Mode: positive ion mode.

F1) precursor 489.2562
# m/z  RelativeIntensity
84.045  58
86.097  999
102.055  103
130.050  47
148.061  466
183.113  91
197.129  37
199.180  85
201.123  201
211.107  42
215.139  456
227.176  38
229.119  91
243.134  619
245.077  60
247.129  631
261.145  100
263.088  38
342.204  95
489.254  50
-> Ion C21H37N4O9+, likely [M+H]+ of C21H36N4O9; structure open. Class: Polypeptides. Elutes at 1.6 min.
Peaks:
489.254 precursor
342.204 C16H28N3O5+ loss of C5H9NO4
261.145 C11H21N2O5+
247.129 C10H19N2O5+
245.077 C9H13N2O6+
243.134 C11H19N2O4+
229.119 C10H17N2O4+
215.139 C10H19N2O3+
211.107 C10H15N2O3+
201.123 C9H17N2O3+
199.180 C11H23N2O+
183.113 C9H15N2O2+
148.061 C5H10NO4+
130.050 C5H8NO3+
102.055 C4H8NO2+
86.097 C5H12N+
84.045 C4H6NO+

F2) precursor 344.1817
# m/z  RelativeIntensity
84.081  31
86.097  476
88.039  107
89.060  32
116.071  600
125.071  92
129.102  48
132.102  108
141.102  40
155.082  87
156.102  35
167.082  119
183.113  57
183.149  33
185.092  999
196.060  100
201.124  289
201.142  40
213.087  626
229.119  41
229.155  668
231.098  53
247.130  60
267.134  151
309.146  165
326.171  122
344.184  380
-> Ion C15H26N3O6+, likely [M+H]+ of C15H25N3O6; structure open. Elutes at 1.6 min.
Peaks:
344.184 precursor
326.171 C15H24N3O5+ loss of H2O
309.146 C15H21N2O5+ loss of H2O + NH3
267.134 C13H19N2O4+ loss of C2H7NO2
247.130 C10H19N2O5+ loss of C5H7NO
231.098 C9H15N2O5+ loss of C6H11NO
229.155 C11H21N2O3+ loss of C4H5NO3
229.119 C10H17N2O4+ loss of C5H9NO2
213.087 C9H13N2O4+ loss of C6H13NO2
201.124 C9H17N2O3+ loss of C6H9NO3
196.060 C9H10NO4+ loss of C6H16N2O2
185.092 C8H13N2O3+ loss of C7H13NO3
183.113 C9H15N2O2+ loss of C6H11NO4
167.082 C8H11N2O2+ loss of C7H15NO4
155.082 C7H11N2O2+ loss of C8H15NO4
132.102 C6H14NO2+
129.102 C6H13N2O+
125.071 C6H9N2O+
116.071 C5H10NO2+
88.039 C3H6NO2+
86.097 C5H12N+

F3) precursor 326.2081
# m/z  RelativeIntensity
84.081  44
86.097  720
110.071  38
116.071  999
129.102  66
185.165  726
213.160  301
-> Ion formula probably C16H28N3O4+. Elutes at 1.8 min.
Peaks:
213.160 C11H21N2O2+ loss of C5H7NO2
185.165 C10H21N2O+ loss of C6H7NO3
129.102 C6H13N2O+ loss of C10H15NO3
116.071 C5H10NO2+
86.097 C5H12N+
84.081 C5H10N+

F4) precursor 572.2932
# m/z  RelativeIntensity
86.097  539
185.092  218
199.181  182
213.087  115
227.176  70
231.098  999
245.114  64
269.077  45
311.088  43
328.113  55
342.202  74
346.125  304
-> Ion C25H42N5O10+, likely [M+H]+ of C25H41N5O10; structure open. Class: Polypeptides. Elutes at 1.7 min.
Peaks:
346.125 C13H20N3O8+
342.202 C16H28N3O5+
311.088 C13H15N2O7+
269.077 C11H13N2O6+
245.114 C10H17N2O5+
231.098 C9H15N2O5+
227.176 C12H23N2O2+
213.087 C9H13N2O4+
199.181 C11H23N2O+
185.092 C8H13N2O3+
86.097 C5H12N+

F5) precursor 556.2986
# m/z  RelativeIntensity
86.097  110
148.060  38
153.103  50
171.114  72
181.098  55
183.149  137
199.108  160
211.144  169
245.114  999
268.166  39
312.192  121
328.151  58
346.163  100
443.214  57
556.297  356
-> Ion C25H42N5O9+, likely [M+H]+ of C25H41N5O9; structure open. Elutes at 1.8 min.
Peaks:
556.297 precursor
443.214 C19H31N4O8+ loss of C6H11NO
328.151 C14H22N3O6+
312.192 C15H26N3O4+
245.114 C10H17N2O5+
211.144 C11H19N2O2+
199.108 C9H15N2O3+
183.149 C10H19N2O+
181.098 C9H13N2O2+
171.114 C8H15N2O2+
153.103 C8H13N2O+
86.097 C5H12N+

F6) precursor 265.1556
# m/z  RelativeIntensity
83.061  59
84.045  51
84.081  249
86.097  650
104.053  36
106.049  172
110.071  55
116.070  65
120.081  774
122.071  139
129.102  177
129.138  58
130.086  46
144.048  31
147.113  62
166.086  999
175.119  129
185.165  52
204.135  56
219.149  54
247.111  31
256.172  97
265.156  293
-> Ion C14H21N2O3+, likely [M+H]+ of C14H20N2O3; structure open. Class: Carboxylic acids and derivatives. Elutes at 1.8 min.
Chance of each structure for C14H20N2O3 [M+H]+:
Valylphenylalanine, CC(C)C(N)C(=O)NC(Cc1ccccc1)C(=O)O, p=30%
none of these, p=70%
Peaks:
265.156 precursor
219.149 C13H19N2O+ loss of CH2O2
166.086 C9H12NO2+ loss of C5H9NO
147.113 C6H15N2O2+ loss of C8H6O
130.086 C6H12NO2+ loss of C8H9NO
129.138 C7H17N2+ loss of C7H4O3
129.102 C6H13N2O+ loss of C8H8O2
120.081 C8H10N+ loss of C6H11NO3
116.070 C5H10NO2+ loss of C9H11NO
86.097 C5H12N+ loss of C9H9NO3
84.081 C5H10N+ loss of C9H11NO3
84.045 C4H6NO+ loss of C10H15NO2
83.061 C4H7N2+ loss of C10H14O3

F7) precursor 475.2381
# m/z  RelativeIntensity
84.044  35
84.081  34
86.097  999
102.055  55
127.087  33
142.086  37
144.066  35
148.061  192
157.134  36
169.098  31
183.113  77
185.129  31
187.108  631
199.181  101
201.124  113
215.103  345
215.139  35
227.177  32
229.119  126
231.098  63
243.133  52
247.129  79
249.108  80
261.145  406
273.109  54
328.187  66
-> Ion C20H35N4O9+, likely [M+H]+ of C20H34N4O9; structure open. Class: Polypeptides. Elutes at 1.7 min.
Peaks:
328.187 C15H26N3O5+ loss of C5H9NO4
273.109 C11H17N2O6+
261.145 C11H21N2O5+
249.108 C9H17N2O6+
247.129 C10H19N2O5+
243.133 C11H19N2O4+
231.098 C9H15N2O5+
229.119 C10H17N2O4+
215.103 C9H15N2O4+
201.124 C9H17N2O3+
199.181 C11H23N2O+
187.108 C8H15N2O3+
183.113 C9H15N2O2+
148.061 C5H10NO4+
102.055 C4H8NO2+
86.097 C5H12N+

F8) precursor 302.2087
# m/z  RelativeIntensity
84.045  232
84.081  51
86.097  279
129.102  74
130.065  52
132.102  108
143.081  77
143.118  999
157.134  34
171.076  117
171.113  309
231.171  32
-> Ion C14H28N3O4+, likely [M+H]+ of C14H27N3O4; structure open. Elutes at 1.8 min.
Peaks:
171.113 C8H15N2O2+ loss of C6H13NO2
171.076 C7H11N2O3+ loss of C7H17NO
143.118 C7H15N2O+ loss of C7H13NO3
143.081 C6H11N2O2+ loss of C8H17NO2
132.102 C6H14NO2+ loss of C8H14N2O2
130.065 C9H8N+ loss of C5H20N2O4
129.102 C6H13N2O+ loss of C8H15NO3
86.097 C5H12N+
84.081 C5H10N+
84.045 C4H6NO+

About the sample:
Species: Bacillus subtilis
MS platform: Q Exactive
Title: Bacillus-Fungus interaction IV
